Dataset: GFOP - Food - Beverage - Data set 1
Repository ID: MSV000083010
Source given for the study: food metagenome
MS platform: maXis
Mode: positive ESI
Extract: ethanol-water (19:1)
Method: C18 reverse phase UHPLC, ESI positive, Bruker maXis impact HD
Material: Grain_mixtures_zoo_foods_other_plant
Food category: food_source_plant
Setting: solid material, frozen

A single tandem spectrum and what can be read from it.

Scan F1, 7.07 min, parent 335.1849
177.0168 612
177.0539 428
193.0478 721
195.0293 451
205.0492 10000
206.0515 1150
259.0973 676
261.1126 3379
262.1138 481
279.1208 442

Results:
F1 (335.1849): C19H27O5+; most likely C19H26O5 as [M+H]+. No structure assigned.
Ranked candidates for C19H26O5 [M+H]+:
  Acronyculatin c, COc1c(CC=C(C)C)c(O)c(C(=O)CC(C)C)c(O)c1C(C)=O (15%)
  COc1c2c(c(CC=C(C)C)c(O)c1C(C)=O)OC(C)(C)C(O)C2 (4%)
  not listed (81%)
Assigned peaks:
  279.1208: C15H19O5+
  261.1126: C15H17O4+
  205.0492: C11H9O4+
  195.0293: C9H7O5+
  193.0478: C10H9O4+
  177.0539: C10H9O3+
  177.0168: C9H5O4+
